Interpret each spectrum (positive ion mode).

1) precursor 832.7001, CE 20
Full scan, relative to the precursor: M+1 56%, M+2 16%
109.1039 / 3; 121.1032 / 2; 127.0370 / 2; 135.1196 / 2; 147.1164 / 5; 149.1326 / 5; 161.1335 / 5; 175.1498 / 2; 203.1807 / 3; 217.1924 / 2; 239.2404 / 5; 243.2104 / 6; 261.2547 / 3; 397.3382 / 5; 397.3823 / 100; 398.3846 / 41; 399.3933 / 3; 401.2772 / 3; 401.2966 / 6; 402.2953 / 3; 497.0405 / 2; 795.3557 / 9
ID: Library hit: Sitoindoside I; C51H90O7; [M+NH4]+; CCCCCCCCCCCCCCCC(=O)OCC1OC(OC2CCC3(C)C(=CCC4C3CCC3(C)C(C(C)CCC(CC)C(C)C)CCC43)C2)C(O)C(O)C1O. The spectrum does not place double bonds or branches. Class: Lipids and lipid-like molecules > Steroids and steroid derivatives. tR 6.4 min.
Peak assignments: 397.3823 C29H49+; 243.2104 C18H27+; 203.1807 C15H23+; 161.1335 C12H17+; 149.1326 C11H17+; 147.1164 C11H15+

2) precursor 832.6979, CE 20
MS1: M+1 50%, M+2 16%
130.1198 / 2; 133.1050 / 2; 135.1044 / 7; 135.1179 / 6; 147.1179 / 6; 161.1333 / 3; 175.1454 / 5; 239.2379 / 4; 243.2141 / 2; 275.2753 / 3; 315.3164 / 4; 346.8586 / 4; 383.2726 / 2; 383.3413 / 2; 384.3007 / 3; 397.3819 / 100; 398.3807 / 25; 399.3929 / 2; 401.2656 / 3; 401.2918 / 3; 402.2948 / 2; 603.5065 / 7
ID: Composition C51H94NO7+; not identified further. Likely class: Steroids and steroid derivatives. Estimated probability 0.97. tR 6.5 min.
Peak assignments: 398.3807 C28H48N+; 397.3819 C29H49+; 147.1179 C11H15+; 135.1179 C10H15+

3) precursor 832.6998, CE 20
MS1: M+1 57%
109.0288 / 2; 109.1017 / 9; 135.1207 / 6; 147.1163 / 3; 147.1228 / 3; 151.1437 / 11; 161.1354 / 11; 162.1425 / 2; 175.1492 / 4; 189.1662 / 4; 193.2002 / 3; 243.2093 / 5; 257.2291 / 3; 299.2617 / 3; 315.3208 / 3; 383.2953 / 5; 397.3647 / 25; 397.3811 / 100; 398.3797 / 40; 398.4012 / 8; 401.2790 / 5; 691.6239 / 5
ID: Composition C51H94NO7+; not identified further. Likely class: Steroids and steroid derivatives. Estimated probability 0.97. tR 6.5 min.
Peak assignments: 691.6239 C44H83O5+ loss of C7H11NO2; 398.4012 C25H52NO2+; 398.3797 C28H48N+; 397.3811 C29H49+; 383.2953 C26H39O2+; 243.2093 C18H27+; 175.1492 C13H19+; 109.1017 C8H13+

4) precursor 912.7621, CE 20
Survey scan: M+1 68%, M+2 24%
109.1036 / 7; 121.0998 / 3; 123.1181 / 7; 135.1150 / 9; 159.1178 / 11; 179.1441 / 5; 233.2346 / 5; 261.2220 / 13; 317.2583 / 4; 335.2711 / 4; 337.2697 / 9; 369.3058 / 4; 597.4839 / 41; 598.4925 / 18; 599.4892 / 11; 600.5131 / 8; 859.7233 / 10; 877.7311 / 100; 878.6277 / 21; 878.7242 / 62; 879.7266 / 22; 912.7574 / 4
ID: Composition C57H102NO7+; not identified further. Likely class: Glycerolipids. Estimated probability 0.99. tR 6.6 min.
Peak assignments: 912.7574 precursor; 878.7242 C56H96NO6+ loss of CH6O; 877.7311 C57H97O6+ loss of H2O + NH3; 859.7233 C57H95O5+ loss of 2 H2O + NH3; 599.4892 C35H67O7+; 598.4925 C39H66O4+•; 597.4839 C39H65O4+; 261.2220 C18H29O+; 179.1441 C12H19O+; 159.1178 C12H15+

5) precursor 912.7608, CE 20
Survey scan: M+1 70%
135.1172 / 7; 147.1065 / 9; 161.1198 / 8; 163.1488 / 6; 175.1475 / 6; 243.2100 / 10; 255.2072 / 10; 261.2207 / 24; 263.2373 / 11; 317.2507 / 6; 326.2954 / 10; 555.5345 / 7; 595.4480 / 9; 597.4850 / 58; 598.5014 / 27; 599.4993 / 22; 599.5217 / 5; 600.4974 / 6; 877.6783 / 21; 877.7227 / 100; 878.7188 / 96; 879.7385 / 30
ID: Composition C57H102NO7+; not identified further. Likely class: Glycerolipids. Estimated probability 0.99. tR 6.6 min.
Peak assignments: 878.7188 C56H96NO6+ loss of CH6O; 877.7227 C57H97O6+ loss of H2O + NH3; 600.4974 C38H66NO4+; 599.5217 C36H71O6+; 599.4993 C39H67O4+; 598.5014 C35H68NO6+; 597.4850 C39H65O4+; 555.5345 C35H71O4+; 326.2954 C24H38+•; 263.2373 C18H31O+; 261.2207 C18H29O+; 243.2100 C18H27+; 175.1475 C13H19+; 163.1488 C12H19+; 135.1172 C10H15+

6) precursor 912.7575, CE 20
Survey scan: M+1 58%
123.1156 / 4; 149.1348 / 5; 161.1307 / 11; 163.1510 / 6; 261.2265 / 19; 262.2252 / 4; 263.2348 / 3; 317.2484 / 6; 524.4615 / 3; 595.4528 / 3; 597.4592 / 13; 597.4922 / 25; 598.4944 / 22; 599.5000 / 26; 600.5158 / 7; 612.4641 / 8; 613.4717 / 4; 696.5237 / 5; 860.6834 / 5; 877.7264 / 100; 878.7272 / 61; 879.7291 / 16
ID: Composition C57H102NO7+; not identified further. Likely class: Glycerolipids. Estimated probability 0.99. tR 6.6 min.
Peak assignments: 878.7272 C56H96NO6+ loss of CH6O; 877.7264 C57H97O6+ loss of H2O + NH3; 612.4641 C38H62NO5+; 600.5158 C35H70NO6+; 599.5000 C39H67O4+; 598.4944 C39H66O4+•; 597.4592 C34H63NO7+•; 317.2484 C21H33O2+

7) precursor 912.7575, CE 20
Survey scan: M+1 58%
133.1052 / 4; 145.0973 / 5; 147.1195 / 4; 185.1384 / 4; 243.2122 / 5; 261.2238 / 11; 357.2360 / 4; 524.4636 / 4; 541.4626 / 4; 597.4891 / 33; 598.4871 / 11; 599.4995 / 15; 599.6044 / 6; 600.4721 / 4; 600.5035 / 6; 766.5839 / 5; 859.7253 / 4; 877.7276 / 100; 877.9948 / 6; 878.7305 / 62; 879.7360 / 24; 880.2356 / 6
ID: Composition C57H102NO7+; not identified further. Likely class: Glycerolipids. Estimated probability 0.99. tR 6.6 min.
Peak assignments: 878.7305 C57H98O6+•; 877.7276 C57H97O6+ loss of H2O + NH3; 599.4995 C39H67O4+; 598.4871 C38H64NO4+; 597.4891 C39H65O4+; 243.2122 C18H27+

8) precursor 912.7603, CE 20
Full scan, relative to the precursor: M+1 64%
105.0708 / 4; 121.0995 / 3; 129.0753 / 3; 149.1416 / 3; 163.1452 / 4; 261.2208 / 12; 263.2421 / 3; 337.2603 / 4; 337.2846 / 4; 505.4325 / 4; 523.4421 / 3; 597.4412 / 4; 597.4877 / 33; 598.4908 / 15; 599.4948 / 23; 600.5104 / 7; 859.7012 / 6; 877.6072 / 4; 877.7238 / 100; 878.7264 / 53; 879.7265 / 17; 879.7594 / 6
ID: Composition C57H102NO7+; not identified further. Likely class: Glycerolipids. Estimated probability 0.99. tR 6.7 min.
Peak assignments: 878.7264 C56H96NO6+ loss of CH6O; 877.7238 C57H97O6+ loss of H2O + NH3; 599.4948 C38H65NO4+•; 597.4877 C39H65O4+; 261.2208 C18H29O+; 105.0708 C8H9+

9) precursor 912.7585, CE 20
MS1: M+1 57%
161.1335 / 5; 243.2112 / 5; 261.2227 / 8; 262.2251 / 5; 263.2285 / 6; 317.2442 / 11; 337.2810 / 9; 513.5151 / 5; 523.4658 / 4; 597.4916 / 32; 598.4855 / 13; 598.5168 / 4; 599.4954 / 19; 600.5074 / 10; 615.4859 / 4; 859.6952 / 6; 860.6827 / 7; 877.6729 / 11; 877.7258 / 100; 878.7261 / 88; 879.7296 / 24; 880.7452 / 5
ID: Composition C57H102NO7+; not identified further. Likely class: Glycerolipids. Estimated probability 0.99. tR 6.7 min.
Peak assignments: 880.7452 C56H98NO6+ loss of CH4O; 878.7261 C56H96NO6+ loss of CH6O; 877.7258 C57H97O6+ loss of H2O + NH3; 598.4855 C38H64NO4+; 597.4916 C39H65O4+; 261.2227 C18H29O+; 243.2112 C18H27+; 161.1335 C12H17+

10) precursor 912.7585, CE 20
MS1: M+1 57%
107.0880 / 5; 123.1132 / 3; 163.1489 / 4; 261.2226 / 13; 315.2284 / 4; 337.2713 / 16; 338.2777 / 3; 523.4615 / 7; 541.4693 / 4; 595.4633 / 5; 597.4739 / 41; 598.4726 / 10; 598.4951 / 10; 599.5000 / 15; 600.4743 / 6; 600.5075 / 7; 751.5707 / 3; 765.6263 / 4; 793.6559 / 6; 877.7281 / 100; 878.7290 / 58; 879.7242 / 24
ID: Composition C57H102NO7+; not identified further. Likely class: Glycerolipids. Estimated probability 0.99. tR 6.7 min.
Peak assignments: 878.7290 C56H96NO6+ loss of CH6O; 877.7281 C57H97O6+ loss of H2O + NH3; 599.5000 C39H67O4+; 598.4951 C39H66O4+•; 597.4739 C35H65O7+; 261.2226 C18H29O+; 163.1489 C12H19+

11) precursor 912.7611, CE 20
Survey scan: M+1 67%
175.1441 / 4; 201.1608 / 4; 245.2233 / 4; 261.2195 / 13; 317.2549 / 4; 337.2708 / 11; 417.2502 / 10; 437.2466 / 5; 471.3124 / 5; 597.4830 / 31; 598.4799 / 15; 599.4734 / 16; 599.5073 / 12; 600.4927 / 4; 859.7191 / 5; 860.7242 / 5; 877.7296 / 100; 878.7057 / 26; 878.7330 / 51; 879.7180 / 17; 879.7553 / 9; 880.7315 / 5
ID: Level 3: C57H98O7 | [M+NH4]+ | TG 54:6;O or isomer. Belongs to triacylglycerol. tR 6.7 min.
Peak assignments: 878.7330 C57H98O6+•; 877.7296 C57H97O6+ loss of H2O + NH3; 859.7191 C57H95O5+ loss of 2 H2O + NH3

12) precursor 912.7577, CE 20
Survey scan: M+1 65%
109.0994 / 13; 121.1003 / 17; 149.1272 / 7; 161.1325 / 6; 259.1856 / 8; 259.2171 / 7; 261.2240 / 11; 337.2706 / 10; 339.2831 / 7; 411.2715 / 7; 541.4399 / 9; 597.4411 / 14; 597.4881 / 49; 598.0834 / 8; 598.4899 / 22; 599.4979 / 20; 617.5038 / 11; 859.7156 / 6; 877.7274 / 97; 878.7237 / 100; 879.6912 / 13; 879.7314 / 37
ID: Composition C57H102NO7+; not identified further. Likely class: Glycerolipids. Estimated probability 0.99. tR 6.7 min.
Peak assignments: 879.7314 C56H97NO6+•; 878.7237 C56H96NO6+ loss of CH6O; 877.7274 C57H97O6+ loss of H2O + NH3; 859.7156 C57H95O5+ loss of 2 H2O + NH3; 617.5038 C38H67NO5+•; 597.4881 C39H65O4+; 597.4411 C37H59NO5+•; 411.2715 C23H39O6+; 161.1325 C12H17+; 121.1003 C9H13+

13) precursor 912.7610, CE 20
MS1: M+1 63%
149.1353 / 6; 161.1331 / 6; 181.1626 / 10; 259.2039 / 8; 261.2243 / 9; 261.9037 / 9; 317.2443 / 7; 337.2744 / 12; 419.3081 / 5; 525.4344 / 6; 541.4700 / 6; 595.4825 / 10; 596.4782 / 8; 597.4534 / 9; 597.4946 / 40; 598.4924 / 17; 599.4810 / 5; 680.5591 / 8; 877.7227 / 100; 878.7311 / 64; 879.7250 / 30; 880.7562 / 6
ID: Composition C57H102NO7+; not identified further. Likely class: Glycerolipids. Estimated probability 0.99. tR 6.7 min.
Peak assignments: 878.7311 C57H98O6+•; 877.7227 C57H97O6+ loss of H2O + NH3; 680.5591 C44H74NO4+; 598.4924 C39H66O4+•; 597.4534 C38H61O5+; 595.4825 C35H65NO6+•; 337.2744 C21H37O3+; 259.2039 C18H27O+; 161.1331 C12H17+

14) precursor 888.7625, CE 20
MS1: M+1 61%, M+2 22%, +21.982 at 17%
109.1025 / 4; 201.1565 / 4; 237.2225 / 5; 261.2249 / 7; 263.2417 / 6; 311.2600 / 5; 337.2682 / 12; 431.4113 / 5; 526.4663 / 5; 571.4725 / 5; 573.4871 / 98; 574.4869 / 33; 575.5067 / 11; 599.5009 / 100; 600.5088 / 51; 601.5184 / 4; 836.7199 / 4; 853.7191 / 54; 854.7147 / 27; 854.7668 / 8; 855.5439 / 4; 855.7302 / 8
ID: Composition C55H102NO7+; not identified further. Likely class: Glycerolipids. Estimated probability 0.98. tR 6.8 min.
Peak assignments: 601.5184 C39H69O4+; 600.5088 C39H68O4+•; 599.5009 C39H67O4+; 575.5067 C37H67O4+; 574.4869 C36H64NO4+; 573.4871 C37H65O4+; 571.4725 C37H63O4+; 431.4113 C26H55O4+; 237.2225 C16H29O+

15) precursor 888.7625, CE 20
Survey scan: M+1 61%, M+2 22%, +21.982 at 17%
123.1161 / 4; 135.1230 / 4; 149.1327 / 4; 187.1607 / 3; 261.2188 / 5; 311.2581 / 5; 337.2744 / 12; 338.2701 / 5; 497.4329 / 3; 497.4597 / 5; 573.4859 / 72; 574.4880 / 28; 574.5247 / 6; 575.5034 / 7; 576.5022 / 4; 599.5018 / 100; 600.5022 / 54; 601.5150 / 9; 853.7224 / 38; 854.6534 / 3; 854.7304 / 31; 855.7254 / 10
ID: Composition C55H102NO7+; not identified further. Likely class: Glycerolipids. Estimated probability 0.98. tR 6.8 min.
Peak assignments: 854.7304 C55H98O6+•; 853.7224 C55H97O6+ loss of H2O + NH3; 601.5150 C39H69O4+; 600.5022 C38H66NO4+; 599.5018 C39H67O4+; 576.5022 C36H66NO4+; 575.5034 C37H67O4+; 573.4859 C37H65O4+; 338.2701 C20H36NO3+; 337.2744 C21H37O3+; 311.2581 C19H35O3+

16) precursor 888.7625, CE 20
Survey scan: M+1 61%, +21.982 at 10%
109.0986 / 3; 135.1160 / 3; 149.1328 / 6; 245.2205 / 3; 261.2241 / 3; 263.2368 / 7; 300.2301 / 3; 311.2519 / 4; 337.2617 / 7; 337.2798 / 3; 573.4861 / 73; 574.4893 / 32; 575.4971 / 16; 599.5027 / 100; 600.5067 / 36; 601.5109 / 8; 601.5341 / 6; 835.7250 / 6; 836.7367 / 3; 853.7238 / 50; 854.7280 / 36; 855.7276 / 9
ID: Composition C55H102NO7+; not identified further. Likely class: Glycerolipids. Estimated probability 0.98. tR 6.8 min.
Peak assignments: 854.7280 C54H96NO6+ loss of CH6O; 853.7238 C55H97O6+ loss of H2O + NH3; 599.5027 C39H67O4+; 573.4861 C37H65O4+; 263.2368 C18H31O+; 149.1328 C11H17+

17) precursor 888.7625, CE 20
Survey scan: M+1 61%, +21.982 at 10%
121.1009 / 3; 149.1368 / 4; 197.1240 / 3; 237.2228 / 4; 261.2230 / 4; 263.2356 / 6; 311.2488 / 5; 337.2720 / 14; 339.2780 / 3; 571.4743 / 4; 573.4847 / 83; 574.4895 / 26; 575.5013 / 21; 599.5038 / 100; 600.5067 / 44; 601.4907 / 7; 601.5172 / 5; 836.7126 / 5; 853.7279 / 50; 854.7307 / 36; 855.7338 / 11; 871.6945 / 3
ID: C55H102NO7+; most likely C55H98O7 as [M+NH4]+. No structure assigned. Likely class: Glycerolipids. Estimated probability 0.93. tR 6.8 min.
Peak assignments: 854.7307 C55H98O6+•; 853.7279 C55H97O6+ loss of H2O + NH3; 836.7126 C54H94NO5+ loss of CH8O2; 601.5172 C39H69O4+; 599.5038 C39H67O4+; 575.5013 C37H67O4+; 573.4847 C37H65O4+; 571.4743 C37H63O4+; 337.2720 C21H37O3+; 263.2356 C18H31O+; 261.2230 C18H29O+

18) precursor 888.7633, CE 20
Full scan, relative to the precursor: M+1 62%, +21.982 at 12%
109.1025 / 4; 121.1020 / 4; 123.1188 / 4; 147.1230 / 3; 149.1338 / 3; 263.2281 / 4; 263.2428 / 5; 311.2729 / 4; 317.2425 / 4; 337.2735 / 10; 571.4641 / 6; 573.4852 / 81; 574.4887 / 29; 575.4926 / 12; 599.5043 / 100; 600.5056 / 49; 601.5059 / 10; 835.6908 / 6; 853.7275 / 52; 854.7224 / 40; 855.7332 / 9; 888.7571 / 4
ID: Composition C55H102NO7+; not identified further. Likely class: Glycerolipids. Estimated probability 0.98. tR 6.8 min.
Peak assignments: 888.7571 precursor; 854.7224 C54H96NO6+ loss of CH6O; 853.7275 C55H97O6+ loss of H2O + NH3; 599.5043 C39H67O4+; 573.4852 C37H65O4+; 337.2735 C21H37O3+

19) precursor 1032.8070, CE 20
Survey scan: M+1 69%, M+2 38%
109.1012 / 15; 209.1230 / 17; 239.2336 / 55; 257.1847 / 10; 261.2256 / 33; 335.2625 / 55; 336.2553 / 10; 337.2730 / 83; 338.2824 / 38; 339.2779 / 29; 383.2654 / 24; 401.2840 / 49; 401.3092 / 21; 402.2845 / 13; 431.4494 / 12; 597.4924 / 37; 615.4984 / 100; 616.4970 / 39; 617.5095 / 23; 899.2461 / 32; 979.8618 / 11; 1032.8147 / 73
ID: Unassigned. tR 6.8 min.

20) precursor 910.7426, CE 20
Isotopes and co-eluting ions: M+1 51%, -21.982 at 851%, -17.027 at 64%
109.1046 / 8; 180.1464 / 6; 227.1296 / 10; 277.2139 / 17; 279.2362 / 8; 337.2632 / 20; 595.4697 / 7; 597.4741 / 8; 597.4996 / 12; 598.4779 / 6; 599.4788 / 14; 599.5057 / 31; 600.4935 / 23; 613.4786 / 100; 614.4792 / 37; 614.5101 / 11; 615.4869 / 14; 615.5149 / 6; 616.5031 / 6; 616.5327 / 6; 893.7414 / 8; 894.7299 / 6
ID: Composition C55H101NNaO7+; not identified further. This ion alone may not settle the call. Estimated probability 0.93. tR 6.8 min.
Peak assignments: 616.5327 C39H70NO4+; 600.4935 C36H67NNaO4+; 599.5057 C39H67O4+; 595.4697 C37H64NaO4+; 337.2632 C20H35NO3+•; 277.2139 C16H30NaO2+

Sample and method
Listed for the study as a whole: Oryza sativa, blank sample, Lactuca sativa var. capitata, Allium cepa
Instrument: Waters Xevo G2 Q-Tof
Sample metadata: cultivar: Norin 61; organism: Triticum aestivum; tissue: Endosperm
Project: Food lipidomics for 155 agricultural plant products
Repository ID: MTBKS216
